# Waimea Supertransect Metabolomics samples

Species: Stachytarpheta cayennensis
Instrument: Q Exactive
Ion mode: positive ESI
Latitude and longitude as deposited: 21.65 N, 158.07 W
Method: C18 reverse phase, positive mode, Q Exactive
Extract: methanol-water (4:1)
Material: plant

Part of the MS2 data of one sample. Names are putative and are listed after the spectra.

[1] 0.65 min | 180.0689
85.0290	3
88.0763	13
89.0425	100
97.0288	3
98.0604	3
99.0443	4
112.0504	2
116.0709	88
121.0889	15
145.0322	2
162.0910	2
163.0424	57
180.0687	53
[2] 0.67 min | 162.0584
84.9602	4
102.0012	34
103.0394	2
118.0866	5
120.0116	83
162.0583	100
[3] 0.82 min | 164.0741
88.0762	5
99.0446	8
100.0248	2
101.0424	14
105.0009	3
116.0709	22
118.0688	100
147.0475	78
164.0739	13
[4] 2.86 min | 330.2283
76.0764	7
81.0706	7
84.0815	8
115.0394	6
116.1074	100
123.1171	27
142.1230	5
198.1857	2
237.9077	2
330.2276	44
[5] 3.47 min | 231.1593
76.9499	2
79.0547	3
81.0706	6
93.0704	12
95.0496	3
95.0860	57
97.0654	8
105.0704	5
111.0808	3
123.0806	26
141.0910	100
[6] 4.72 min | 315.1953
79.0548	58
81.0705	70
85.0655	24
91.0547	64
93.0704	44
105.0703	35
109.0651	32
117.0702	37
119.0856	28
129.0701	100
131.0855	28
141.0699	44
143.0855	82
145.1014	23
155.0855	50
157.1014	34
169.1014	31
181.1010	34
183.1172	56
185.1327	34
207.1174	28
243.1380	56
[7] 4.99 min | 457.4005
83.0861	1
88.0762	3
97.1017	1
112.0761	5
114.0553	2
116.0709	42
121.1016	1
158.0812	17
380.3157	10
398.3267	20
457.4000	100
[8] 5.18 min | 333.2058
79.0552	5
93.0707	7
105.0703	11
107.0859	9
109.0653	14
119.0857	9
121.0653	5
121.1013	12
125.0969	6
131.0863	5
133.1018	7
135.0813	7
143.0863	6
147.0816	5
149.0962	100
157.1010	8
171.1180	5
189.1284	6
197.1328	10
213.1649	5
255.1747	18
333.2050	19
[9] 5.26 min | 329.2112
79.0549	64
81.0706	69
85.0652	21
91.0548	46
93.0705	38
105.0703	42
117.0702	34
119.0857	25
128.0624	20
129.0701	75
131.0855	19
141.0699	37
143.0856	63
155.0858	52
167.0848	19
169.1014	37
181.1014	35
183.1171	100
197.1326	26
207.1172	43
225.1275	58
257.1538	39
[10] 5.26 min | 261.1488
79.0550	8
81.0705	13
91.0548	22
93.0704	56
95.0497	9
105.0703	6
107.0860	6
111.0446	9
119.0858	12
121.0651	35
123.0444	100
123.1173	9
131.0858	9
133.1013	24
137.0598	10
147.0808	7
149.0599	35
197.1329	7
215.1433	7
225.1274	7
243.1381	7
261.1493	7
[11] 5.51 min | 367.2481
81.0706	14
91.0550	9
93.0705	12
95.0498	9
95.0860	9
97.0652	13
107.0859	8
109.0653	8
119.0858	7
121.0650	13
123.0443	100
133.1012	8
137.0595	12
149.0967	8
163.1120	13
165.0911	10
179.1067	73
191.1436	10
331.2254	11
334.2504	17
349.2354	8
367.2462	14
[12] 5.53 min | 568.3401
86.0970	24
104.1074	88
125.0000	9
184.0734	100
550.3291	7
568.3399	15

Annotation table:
1 (180.0689): Composition C6H14NO3S+; not identified further. (p = 0.95)
2 (162.0584): Ion C6H12NO2S+, likely [M+H]+ of C6H11NO2S; structure open.
3 (164.0741): Composition C6H14NO2S+; not identified further.
4 (330.2283): Ion C17H32NO5+, likely [M+H]+ of C17H31NO5; structure open. Likely class: Fatty Acyls. (p = 0.97).
Structure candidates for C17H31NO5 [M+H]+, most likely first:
- COCCN1C(C)(C)CC(OC(=O)CCCC(=O)O)CC1(C)C (in silico), p=9%
- COCCN1C(C)(C)CC(OC(=O)CCC(=O)OC)CC1(C)C (in silico), p=6%
- none of these, p=85%
5 (231.1593): Ion C12H23O4+, likely [M+H]+ of C12H22O4; structure open. (p = 0.98)
6 (315.1953): Composition C20H27O3+; not identified further.
7 (457.4005): Composition C26H53N2O4+; not identified further.
8 (333.2058): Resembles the [M+H]+ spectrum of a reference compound (CC(C)C1=CC2=CCC3C(C)(C(=O)O)CCCC3(C)C2CC1=O, m/z 317.2111); the precursor differs by +O. So [M+H]+ of C20H28O4. The scaffold is a hypothesis.
9 (329.2112): Composition C21H29O3+; not identified further.
10 (261.1488): Composition C16H21O3+; not identified further. (p = 1.00)
11 (367.2481): Composition C21H35O5+; not identified further. (p = 0.99)
12 (568.3401): LPC 22:6, C30H50NO7P, [M+H]+; lysophosphatidylcholine by its class-specific fragments.
